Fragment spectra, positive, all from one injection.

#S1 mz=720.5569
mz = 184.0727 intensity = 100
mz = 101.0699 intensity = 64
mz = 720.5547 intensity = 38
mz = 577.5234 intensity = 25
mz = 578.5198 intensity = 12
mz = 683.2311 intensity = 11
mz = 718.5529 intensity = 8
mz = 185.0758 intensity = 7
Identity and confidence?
PC 31:0, C39H78NO8P, [M+H]+; phosphatidylcholine by its class-specific fragments. Retention 589 s.
Peak formulas, by exact mass: 720.5547 C39H79NO8P+ precursor; 184.0727 C5H15NO4P+

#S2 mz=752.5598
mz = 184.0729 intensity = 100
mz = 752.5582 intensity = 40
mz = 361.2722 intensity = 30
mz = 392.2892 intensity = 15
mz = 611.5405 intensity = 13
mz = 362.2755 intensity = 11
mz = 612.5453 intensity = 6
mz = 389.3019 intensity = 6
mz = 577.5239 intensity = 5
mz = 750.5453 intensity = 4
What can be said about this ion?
Composition C43H79NO7P+; not identified further. (p = 0.98). Retention 590 s.
Peak formulas, by exact mass: 752.5582 C43H79NO7P+ precursor; 611.5405 C41H71O3+; 392.2892 C20H43NO4P+; 389.3019 C25H41O3+; 361.2722 C23H37O3+; 184.0729 C5H15NO4P+

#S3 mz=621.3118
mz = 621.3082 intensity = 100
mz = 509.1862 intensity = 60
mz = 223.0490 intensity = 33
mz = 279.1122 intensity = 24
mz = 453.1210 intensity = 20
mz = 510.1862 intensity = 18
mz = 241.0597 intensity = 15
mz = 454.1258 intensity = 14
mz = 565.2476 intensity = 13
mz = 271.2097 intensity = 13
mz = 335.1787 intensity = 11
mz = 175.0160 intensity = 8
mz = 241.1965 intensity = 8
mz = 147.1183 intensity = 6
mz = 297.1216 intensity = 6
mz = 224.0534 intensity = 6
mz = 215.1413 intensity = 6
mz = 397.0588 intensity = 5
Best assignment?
Likely formula C33H50O7P2 ([M+H]+, ion C33H51O7P2+). (p = 0.95). Retention 590 s.
Peak formulas, by exact mass: 621.3082 C33H51O7P2+ precursor; 565.2476 C29H43O7P2+ loss of C4H8; 509.1862 C25H35O7P2+; 453.1210 C21H27O7P2+; 397.0588 C17H19O7P2+; 241.1965 C18H25+; 223.0490 C4H17O6P2+; 215.1413 C15H19O+; 175.0160 C6H8O4P+
Candidates for C33H50O7P2 [M+H]+, with the chance of each: CC(C)(C)c1ccc(OP2OCC3(CO2)COP(=O)(Oc2ccc(C(C)(C)C)cc2C(C)(C)C)OC3)c(C(C)(C)C)c1 0.45; none of these 0.55

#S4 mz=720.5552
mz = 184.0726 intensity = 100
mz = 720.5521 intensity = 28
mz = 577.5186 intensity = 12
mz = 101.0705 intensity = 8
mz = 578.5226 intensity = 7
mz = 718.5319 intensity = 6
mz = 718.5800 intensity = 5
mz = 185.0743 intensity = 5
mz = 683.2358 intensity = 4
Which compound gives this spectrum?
PC 31:0, C39H78NO8P, [M+H]+; phosphatidylcholine by its class-specific fragments. Retention 593 s.
Peak formulas, by exact mass: 720.5521 C39H79NO8P+ precursor; 578.5226 C33H73NO4P+; 577.5186 C37H69O4+; 184.0726 C5H15NO4P+

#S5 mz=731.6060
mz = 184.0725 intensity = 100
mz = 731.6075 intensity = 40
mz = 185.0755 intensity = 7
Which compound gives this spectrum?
Level 3: SM 36:1;O2 | C41H83N2O6P | [M+H]+. Retention 594 s.
Peak formulas, by exact mass: 731.6075 C41H84N2O6P+ precursor; 184.0725 C5H15NO4P+

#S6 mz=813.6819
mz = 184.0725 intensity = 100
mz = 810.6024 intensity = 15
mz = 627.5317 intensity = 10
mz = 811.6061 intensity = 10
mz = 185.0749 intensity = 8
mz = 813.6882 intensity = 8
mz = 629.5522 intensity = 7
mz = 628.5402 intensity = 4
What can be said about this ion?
SM 42:2;O2, C47H93N2O6P, [M+H]+; sphingomyelin by its class-specific fragments. Sum composition; the individual chains are not resolved. Retention 595 s.
Peak formulas, by exact mass: 813.6882 C47H94N2O6P+ precursor; 628.5402 C37H75NO4P+; 184.0725 C5H15NO4P+

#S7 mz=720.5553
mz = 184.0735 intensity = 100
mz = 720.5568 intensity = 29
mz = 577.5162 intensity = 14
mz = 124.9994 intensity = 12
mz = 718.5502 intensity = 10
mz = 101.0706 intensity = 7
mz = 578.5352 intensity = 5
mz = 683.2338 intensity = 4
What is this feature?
Level 3: PC 31:0 | C39H78NO8P | [M+H]+. Retention 600 s.
Peak formulas, by exact mass: 720.5568 C39H79NO8P+ precursor; 577.5162 C37H69O4+; 184.0735 C5H15NO4P+; 124.9994 C2H6O4P+

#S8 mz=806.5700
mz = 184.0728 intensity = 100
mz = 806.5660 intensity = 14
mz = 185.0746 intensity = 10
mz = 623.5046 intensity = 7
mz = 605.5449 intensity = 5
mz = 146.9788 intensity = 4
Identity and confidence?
Likely formula C46H80NO8P ([M+H]+, ion C46H81NO8P+). Class: Glycerophospholipids. (p = 0.91). Retention 600 s.
Peak formulas, by exact mass: 184.0728 C5H15NO4P+

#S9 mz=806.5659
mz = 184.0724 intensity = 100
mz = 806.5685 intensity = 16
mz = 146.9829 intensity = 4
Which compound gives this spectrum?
Likely formula C46H80NO8P ([M+H]+, ion C46H81NO8P+). Class: Glycerophospholipids. (p = 0.91). Retention 602 s.
Peak formulas, by exact mass: 806.5685 C46H81NO8P+ precursor; 184.0724 C5H15NO4P+; 146.9829 C4H4O4P+

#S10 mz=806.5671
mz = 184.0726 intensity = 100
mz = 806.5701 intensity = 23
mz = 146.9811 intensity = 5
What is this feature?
Likely formula C46H80NO8P ([M+H]+, ion C46H81NO8P+). Class: Glycerophospholipids. (p = 0.92). Retention 603 s.
Peak formulas, by exact mass: 806.5701 C46H81NO8P+ precursor; 184.0726 C5H15NO4P+

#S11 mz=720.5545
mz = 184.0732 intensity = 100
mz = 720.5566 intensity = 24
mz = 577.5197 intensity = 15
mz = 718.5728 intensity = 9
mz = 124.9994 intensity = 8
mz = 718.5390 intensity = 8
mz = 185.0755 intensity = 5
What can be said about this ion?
[M+H]+ of PC 31:0, C39H78NO8P (rule-based lipid annotation). Only the total of carbons and double bonds is known. Retention 603 s.
Peak formulas, by exact mass: 720.5566 C39H79NO8P+ precursor; 577.5197 C37H69O4+; 184.0732 C5H15NO4P+; 124.9994 C2H6O4P+

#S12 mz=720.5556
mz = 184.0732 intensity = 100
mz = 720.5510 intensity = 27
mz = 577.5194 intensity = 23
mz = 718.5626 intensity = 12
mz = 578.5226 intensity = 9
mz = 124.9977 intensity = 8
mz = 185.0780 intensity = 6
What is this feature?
phosphatidylcholine; PC 31:0; C39H78NO8P; [M+H]+. Sum composition; the individual chains are not resolved. Retention 604 s.
Peak formulas, by exact mass: 720.5510 C39H79NO8P+ precursor; 577.5194 C37H69O4+; 184.0732 C5H15NO4P+

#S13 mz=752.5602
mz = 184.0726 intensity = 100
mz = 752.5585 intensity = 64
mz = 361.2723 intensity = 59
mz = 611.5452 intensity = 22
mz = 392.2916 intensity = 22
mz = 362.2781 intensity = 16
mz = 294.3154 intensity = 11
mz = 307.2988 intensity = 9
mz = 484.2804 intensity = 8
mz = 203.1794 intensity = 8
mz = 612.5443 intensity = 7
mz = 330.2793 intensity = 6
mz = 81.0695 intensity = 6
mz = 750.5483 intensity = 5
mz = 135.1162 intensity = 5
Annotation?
Composition C43H79NO7P+; not identified further. Class: Glycerophospholipids. (p = 0.99). Retention 605 s.
Peak formulas, by exact mass: 752.5585 C43H79NO7P+ precursor; 612.5443 C37H75NO3P+; 484.2804 C25H43NO6P+; 361.2723 C23H37O3+; 330.2793 C22H36NO+; 307.2988 C21H39O+; 294.3154 C20H40N+; 203.1794 C15H23+; 184.0726 C5H15NO4P+; 135.1162 C10H15+; 81.0695 C6H9+

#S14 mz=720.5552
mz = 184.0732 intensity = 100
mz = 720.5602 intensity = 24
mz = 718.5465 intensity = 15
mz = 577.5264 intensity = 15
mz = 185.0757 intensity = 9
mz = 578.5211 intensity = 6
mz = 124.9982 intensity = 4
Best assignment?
phosphatidylcholine; PC 31:0; C39H78NO8P; [M+H]+. Retention 606 s.
Peak formulas, by exact mass: 720.5602 C39H79NO8P+ precursor; 578.5211 C33H73NO4P+; 577.5264 C34H74O4P+; 184.0732 C5H15NO4P+

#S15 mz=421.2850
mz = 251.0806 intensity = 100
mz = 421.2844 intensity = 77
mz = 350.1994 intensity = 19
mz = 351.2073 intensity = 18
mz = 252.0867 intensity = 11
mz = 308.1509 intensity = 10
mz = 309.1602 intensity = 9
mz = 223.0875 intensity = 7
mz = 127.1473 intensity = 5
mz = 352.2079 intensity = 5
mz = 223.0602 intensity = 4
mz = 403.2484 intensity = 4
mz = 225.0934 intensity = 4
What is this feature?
Likely formula C27H36N2O2 ([M+H]+, ion C27H37N2O2+). Class: Anthracenes. (p = 0.94). Retention 614 s.
Peak formulas, by exact mass: 421.2844 C27H37N2O2+ precursor; 351.2073 C22H27N2O2+ loss of C5H10; 309.1602 C19H21N2O2+; 251.0806 C15H11N2O2+; 223.0875 C14H11N2O+; 127.1473 C9H19+
Candidates for C27H36N2O2 [M+H]+, with the chance of each: CCCCCCCCNc1ccc(NCCCCC)c2c1C(=O)c1ccccc1C2=O (in silico) 0.12; 1-(2-ethylhexylamino)-4-(pentylamino)anthracene-9,10-dione, CCCCCNc1ccc(NCC(CC)CCCC)c2c1C(=O)c1ccccc1C2=O 0.09; none of these 0.79

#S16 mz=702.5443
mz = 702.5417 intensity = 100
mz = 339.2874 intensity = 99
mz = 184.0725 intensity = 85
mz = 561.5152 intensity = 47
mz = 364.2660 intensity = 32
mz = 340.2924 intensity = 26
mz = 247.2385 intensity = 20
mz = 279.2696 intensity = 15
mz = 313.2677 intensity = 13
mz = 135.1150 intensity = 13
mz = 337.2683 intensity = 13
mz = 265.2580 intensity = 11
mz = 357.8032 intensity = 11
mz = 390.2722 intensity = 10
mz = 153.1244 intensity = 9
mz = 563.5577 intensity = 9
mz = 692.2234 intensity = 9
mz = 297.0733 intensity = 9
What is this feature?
Composition C39H77NO7P+; not identified further. Class: Glycerophospholipids. (p = 0.97). Retention 615 s.
Peak formulas, by exact mass: 702.5417 C39H77NO7P+ precursor; 339.2874 C21H39O3+; 279.2696 C19H35O+; 184.0725 C5H15NO4P+

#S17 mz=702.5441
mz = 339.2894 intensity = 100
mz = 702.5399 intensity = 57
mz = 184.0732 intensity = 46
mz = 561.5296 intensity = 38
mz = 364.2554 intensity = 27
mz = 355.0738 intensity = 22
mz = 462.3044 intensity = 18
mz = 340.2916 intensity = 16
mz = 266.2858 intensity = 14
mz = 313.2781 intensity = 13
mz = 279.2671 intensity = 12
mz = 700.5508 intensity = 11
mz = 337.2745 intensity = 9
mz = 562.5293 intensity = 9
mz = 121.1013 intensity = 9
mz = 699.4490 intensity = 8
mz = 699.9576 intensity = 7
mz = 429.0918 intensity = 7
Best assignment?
Composition C39H77NO7P+; not identified further. Class: Glycerophospholipids. (p = 0.99). Retention 616 s.
Peak formulas, by exact mass: 702.5399 C39H77NO7P+ precursor; 562.5293 C33H73NO3P+; 339.2894 C21H39O3+; 337.2745 C21H37O3+; 279.2671 C19H35O+; 266.2858 C18H36N+; 184.0732 C5H15NO4P+; 121.1013 C9H13+

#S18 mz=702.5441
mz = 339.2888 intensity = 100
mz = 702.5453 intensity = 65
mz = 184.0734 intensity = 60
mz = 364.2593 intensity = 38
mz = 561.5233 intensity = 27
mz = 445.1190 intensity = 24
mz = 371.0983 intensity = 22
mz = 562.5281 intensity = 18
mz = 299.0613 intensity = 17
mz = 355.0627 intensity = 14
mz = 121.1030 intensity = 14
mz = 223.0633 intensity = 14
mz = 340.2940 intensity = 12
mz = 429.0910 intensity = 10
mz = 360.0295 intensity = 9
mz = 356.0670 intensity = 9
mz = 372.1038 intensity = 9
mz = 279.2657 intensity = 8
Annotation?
Composition C39H77NO7P+; not identified further. Class: Glycerophospholipids. (p = 0.93). Retention 618 s.
Peak formulas, by exact mass: 702.5453 C39H77NO7P+ precursor; 562.5281 C33H73NO3P+; 561.5233 C37H69O3+; 364.2593 C18H39NO4P+; 339.2888 C21H39O3+; 279.2657 C19H35O+; 184.0734 C5H15NO4P+

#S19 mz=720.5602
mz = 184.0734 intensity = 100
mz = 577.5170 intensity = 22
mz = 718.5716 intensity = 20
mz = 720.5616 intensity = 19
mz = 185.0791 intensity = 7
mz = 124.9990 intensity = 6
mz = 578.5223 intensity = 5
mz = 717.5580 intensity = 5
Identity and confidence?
[M+H]+ of PC 31:0, C39H78NO8P. (p = 0.93). Retention 619 s.
Peak formulas, by exact mass: 577.5170 C37H69O4+; 184.0734 C5H15NO4P+; 124.9990 C2H6O4P+

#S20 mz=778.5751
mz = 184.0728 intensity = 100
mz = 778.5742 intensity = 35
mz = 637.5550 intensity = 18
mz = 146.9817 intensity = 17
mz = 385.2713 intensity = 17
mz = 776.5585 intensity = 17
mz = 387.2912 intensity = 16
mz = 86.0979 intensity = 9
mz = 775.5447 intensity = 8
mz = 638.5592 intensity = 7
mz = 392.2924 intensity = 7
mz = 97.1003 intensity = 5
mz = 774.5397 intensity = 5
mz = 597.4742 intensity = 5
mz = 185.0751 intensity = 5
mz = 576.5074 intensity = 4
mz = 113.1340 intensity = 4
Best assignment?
Composition C45H81NO7P+; not identified further. Class: Glycerophospholipids. (p = 0.97). Retention 622 s.
Peak formulas, by exact mass: 778.5742 C45H81NO7P+ precursor; 637.5550 C43H73O3+; 576.5074 C33H71NO4P+; 184.0728 C5H15NO4P+; 97.1003 C7H13+

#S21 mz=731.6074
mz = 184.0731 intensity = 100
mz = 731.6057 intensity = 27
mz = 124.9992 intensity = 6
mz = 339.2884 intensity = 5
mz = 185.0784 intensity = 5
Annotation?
Fragments are those of a sphingomyelin. Mass fits SM 36:1;O2, C41H83N2O6P, as [M+H]+. Retention 625 s.
Peak formulas, by exact mass: 731.6057 C41H84N2O6P+ precursor; 339.2884 C21H39O3+; 184.0731 C5H15NO4P+

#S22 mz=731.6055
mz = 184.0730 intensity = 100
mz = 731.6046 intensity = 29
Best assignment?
Fragments are those of a sphingomyelin. Mass fits SM 36:1;O2, C41H83N2O6P, as [M+H]+. Sum composition; the individual chains are not resolved. Retention 626 s.
Peak formulas, by exact mass: 731.6046 C41H84N2O6P+ precursor; 184.0730 C5H15NO4P+

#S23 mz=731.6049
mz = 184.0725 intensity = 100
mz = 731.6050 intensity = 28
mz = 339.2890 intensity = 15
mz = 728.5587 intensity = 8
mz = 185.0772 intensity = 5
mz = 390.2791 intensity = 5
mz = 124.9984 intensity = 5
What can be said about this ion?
Fragments are those of a sphingomyelin. Mass fits SM 36:1;O2, C41H83N2O6P, as [M+H]+. Retention 636 s.
Peak formulas, by exact mass: 731.6050 C41H84N2O6P+ precursor; 184.0725 C5H15NO4P+

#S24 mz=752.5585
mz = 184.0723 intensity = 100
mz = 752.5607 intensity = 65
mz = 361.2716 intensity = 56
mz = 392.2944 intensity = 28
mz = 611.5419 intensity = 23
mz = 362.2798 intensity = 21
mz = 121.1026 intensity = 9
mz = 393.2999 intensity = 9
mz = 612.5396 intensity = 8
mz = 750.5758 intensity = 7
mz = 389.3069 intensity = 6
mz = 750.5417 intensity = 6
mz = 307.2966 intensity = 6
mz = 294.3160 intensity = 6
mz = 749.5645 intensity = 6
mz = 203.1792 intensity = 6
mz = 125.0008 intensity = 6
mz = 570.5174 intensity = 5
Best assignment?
Composition C43H79NO7P+; not identified further. (p = 0.98). Retention 637 s.
Peak formulas, by exact mass: 752.5607 C43H79NO7P+ precursor; 611.5419 C41H71O3+; 362.2798 C19H41NO3P+; 361.2716 C23H37O3+; 307.2966 C21H39O+; 294.3160 C20H40N+; 203.1792 C15H23+; 184.0723 C5H15NO4P+; 125.0008 C2H6O4P+

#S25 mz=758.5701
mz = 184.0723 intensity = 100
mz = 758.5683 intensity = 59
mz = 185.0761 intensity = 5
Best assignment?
PC 34:2, C42H80NO8P, [M+H]+; phosphatidylcholine by its class-specific fragments. Retention 638 s.
Peak formulas, by exact mass: 758.5683 C42H81NO8P+ precursor; 184.0723 C5H15NO4P+

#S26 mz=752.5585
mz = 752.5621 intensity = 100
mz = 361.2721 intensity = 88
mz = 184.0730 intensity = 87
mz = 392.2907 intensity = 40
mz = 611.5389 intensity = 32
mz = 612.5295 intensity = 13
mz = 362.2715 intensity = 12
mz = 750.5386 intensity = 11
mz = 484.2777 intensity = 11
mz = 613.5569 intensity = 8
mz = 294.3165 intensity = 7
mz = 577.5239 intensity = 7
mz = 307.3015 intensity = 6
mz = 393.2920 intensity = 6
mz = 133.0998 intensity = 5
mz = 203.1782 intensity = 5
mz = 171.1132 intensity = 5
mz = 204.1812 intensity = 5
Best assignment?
Composition C43H79NO7P+; not identified further. (p = 0.99). Retention 638 s.
Peak formulas, by exact mass: 752.5621 C43H79NO7P+ precursor; 613.5569 C41H73O3+; 611.5389 C41H71O3+; 484.2777 C25H43NO6P+; 361.2721 C23H37O3+; 307.3015 C21H39O+; 294.3165 C20H40N+; 203.1782 C15H23+; 184.0730 C5H15NO4P+; 133.0998 C10H13+

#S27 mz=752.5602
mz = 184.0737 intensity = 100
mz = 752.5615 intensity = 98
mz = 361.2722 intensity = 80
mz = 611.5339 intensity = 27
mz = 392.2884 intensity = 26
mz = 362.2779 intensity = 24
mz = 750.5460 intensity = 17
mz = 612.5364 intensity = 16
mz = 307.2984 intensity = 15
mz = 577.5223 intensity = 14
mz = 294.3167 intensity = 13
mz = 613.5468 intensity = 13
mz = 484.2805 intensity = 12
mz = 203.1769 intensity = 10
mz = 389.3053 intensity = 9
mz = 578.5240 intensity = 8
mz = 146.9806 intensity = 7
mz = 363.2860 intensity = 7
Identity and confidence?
Composition C43H79NO7P+; not identified further. Class: Glycerophospholipids. (p = 0.98). Retention 639 s.
Peak formulas, by exact mass: 752.5615 C43H79NO7P+ precursor; 612.5364 C40H70NO3+; 484.2805 C25H43NO6P+; 392.2884 C20H43NO4P+; 389.3053 C25H41O3+; 363.2860 C23H39O3+; 361.2722 C23H37O3+; 307.2984 C21H39O+; 294.3167 C20H40N+; 184.0737 C5H15NO4P+

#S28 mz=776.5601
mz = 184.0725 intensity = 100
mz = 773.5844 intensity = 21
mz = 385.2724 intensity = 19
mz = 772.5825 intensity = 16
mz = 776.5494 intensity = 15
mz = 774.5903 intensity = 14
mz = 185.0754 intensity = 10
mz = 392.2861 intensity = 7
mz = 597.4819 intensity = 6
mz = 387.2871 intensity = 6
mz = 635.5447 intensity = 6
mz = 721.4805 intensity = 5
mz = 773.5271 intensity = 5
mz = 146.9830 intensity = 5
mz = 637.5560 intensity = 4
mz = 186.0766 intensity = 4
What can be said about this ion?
Composition C45H79NO7P+; not identified further. (p = 0.97). Retention 648 s.
Peak formulas, by exact mass: 776.5494 C45H79NO7P+ precursor; 637.5560 C43H73O3+; 387.2871 C25H39O3+; 184.0725 C5H15NO4P+; 146.9830 C4H4O4P+

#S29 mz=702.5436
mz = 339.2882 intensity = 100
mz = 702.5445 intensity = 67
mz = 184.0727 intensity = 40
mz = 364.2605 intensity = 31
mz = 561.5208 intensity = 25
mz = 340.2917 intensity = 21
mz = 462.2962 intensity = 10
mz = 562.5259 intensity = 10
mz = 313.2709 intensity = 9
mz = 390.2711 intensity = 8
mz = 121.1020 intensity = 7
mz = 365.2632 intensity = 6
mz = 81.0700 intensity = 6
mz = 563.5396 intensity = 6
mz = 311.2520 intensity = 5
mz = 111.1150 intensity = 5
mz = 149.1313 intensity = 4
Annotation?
Composition C39H77NO7P+; not identified further. Class: Glycerophospholipids. (p = 0.98). Retention 657 s.
Peak formulas, by exact mass: 702.5445 C39H77NO7P+ precursor; 563.5396 C37H71O3+; 561.5208 C37H69O3+; 462.2962 C23H45NO6P+; 339.2882 C21H39O3+; 313.2709 C19H37O3+; 184.0727 C5H15NO4P+; 149.1313 C11H17+; 121.1020 C9H13+; 81.0700 C6H9+

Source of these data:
Organism or sample type: Mus musculus
Mass spectrometer: maXis
Preparation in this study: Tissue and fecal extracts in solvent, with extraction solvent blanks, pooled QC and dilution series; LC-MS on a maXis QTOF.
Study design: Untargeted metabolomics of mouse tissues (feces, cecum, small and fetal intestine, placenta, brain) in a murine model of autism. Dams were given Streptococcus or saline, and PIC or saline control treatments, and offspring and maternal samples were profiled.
Title: CalTech murine model autism study
Keywords: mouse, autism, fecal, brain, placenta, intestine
